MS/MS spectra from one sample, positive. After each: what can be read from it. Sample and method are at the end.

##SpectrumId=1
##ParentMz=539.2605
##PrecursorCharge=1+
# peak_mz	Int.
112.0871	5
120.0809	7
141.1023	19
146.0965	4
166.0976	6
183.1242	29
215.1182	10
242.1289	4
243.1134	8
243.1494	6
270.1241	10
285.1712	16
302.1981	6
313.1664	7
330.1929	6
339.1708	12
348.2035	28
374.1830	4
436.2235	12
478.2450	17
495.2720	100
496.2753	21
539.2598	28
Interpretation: Fragment formulas: 495.2720 C26H35N6O4+, 478.2450 C26H32N5O4+, 348.2035 C17H26N5O3+, 285.1712 C16H21N4O+, 183.1242 C8H15N4O+, 141.1023 C7H13N2O+. Likely formula C27H34N6O6 ([M+H]+, ion C27H35N6O6+). Class: Carboxylic acids and derivatives. RT 3.6 min.

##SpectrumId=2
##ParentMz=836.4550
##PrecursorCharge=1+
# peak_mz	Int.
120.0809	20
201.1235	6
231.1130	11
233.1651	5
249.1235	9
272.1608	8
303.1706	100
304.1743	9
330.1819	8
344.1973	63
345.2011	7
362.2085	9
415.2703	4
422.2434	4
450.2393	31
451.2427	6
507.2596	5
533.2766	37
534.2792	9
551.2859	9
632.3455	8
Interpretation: Fragment formulas: 344.1973 C19H26N3O3+, 303.1706 C17H23N2O3+, 231.1130 C13H15N2O2+. Likely formula C43H61N7O10 ([M+H]+, ion C43H62N7O10+). RT 5.8 min.

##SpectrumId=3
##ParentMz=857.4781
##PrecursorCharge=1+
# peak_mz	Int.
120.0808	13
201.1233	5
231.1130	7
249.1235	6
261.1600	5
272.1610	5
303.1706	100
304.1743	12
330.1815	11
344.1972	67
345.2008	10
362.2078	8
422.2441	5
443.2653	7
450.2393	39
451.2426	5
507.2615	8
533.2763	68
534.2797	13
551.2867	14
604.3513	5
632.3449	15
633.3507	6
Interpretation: Unassigned. RT 5.1 min.

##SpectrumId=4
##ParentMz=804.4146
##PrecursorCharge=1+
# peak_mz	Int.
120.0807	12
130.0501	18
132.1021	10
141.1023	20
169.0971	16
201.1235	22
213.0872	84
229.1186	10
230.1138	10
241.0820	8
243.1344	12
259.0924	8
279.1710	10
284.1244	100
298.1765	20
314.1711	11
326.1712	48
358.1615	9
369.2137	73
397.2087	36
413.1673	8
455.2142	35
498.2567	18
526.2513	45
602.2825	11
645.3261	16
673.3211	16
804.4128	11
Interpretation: Main product ions: 326.1712 C15H24N3O5+, 284.1244 C12H18N3O5+, 213.0872 C9H13N2O4+. Likely formula C38H57N7O12 ([M+H]+, ion C38H58N7O12+). RT 3.8 min.

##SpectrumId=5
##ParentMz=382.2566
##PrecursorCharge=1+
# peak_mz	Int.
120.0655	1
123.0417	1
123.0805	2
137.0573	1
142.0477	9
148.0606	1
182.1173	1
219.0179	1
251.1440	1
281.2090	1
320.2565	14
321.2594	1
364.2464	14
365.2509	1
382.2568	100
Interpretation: Main product ions: 364.2464 C19H35NNaO4+, 320.2565 C18H35NNaO2+, 142.0477 C4H9NNaO3+. Likely formula C19H37NO5 ([M+Na]+, ion C19H37NNaO5+). Class: Carboxylic acids and derivatives. RT 5.8 min.
Candidates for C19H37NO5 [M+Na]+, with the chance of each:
  CCCCCCCCCCCCC(O)CC(=O)NC(C(=O)O)C(C)O (in silico), p=14%
  not listed, p=86%

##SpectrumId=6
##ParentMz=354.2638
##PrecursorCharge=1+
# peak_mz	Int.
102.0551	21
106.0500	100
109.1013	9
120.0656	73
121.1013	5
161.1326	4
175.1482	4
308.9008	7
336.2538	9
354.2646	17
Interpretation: Composition C20H36NO4+; not identified further. RT 5.8 min.

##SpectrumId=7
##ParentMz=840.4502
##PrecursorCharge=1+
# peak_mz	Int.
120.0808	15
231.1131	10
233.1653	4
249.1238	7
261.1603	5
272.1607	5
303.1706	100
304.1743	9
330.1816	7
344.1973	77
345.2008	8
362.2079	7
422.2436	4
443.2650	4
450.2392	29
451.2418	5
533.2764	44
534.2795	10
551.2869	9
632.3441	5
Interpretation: No confident match or formula. RT 5.0 min.

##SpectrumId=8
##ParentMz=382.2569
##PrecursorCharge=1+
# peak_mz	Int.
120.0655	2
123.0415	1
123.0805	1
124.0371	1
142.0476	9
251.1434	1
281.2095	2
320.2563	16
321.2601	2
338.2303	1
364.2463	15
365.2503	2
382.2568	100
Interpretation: Assigned ions: 364.2463 C19H35NNaO4+, 320.2563 C18H35NNaO2+. Likely formula C19H37NO5 ([M+Na]+, ion C19H37NNaO5+). Class: Carboxylic acids and derivatives. RT 5.7 min.
Candidates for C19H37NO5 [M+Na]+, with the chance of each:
  CCCCCCCCCCCCC(O)CC(=O)NC(C(=O)O)C(C)O (in silico), p=14%
  not listed, p=86%

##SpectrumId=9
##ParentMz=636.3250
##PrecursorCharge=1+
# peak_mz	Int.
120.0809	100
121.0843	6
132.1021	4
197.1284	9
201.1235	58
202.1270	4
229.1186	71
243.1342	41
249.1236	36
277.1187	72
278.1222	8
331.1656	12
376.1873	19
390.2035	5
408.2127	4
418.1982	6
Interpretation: Fragment formulas: 277.1187 C14H17N2O4+, 243.1342 C11H19N2O4+, 229.1186 C10H17N2O4+, 201.1235 C9H17N2O3+. Likely formula C30H45N5O10 ([M+H]+, ion C30H46N5O10+). Class: Polypeptides. RT 4.0 min.

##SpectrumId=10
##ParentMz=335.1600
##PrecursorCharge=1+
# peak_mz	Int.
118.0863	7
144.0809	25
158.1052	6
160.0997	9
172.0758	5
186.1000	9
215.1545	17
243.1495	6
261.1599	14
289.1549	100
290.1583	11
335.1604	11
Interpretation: Likely formula C17H22N2O5 ([M+H]+, ion C17H23N2O5+). Class: Carboxylic acids and derivatives. RT 3.5 min.

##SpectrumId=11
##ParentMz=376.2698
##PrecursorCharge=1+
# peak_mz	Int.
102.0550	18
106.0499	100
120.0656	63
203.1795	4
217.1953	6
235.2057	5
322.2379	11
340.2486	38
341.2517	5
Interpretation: Fragments: 340.2486 C19H34NO4+, 322.2379 C19H32NO3+, 106.0499 C3H8NO3+, 102.0550 C4H8NO2+. Likely formula C19H37NO6 ([M+H]+, ion C19H38NO6+). RT 4.3 min.

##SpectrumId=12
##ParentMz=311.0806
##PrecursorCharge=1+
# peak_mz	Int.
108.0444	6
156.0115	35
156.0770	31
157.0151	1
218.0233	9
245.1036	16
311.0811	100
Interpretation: Fragments: 156.0770 C6H10N3O2+, 156.0115 C6H6NO2S+. Level 2: Sulfadimethoxine | C12H14N4O4S | [M+H]+ | COc1cc(NS(=O)(=O)c2ccc(N)cc2)nc(OC)n1. Compound class: Benzenoids > Benzene and substituted derivatives. RT 4.0 min.

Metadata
Organism: Roseateles sp. YR242
MS platform: Q Exactive
Sample metadata: material: culture supernatant; medium: R2A; strain: Roseateles sp. YR242; extract: methanol-water (1:1); method: C18 reverse phase, positive mode, Q Exactive
Dataset: Populus trees 153 microbial isolates
Accession: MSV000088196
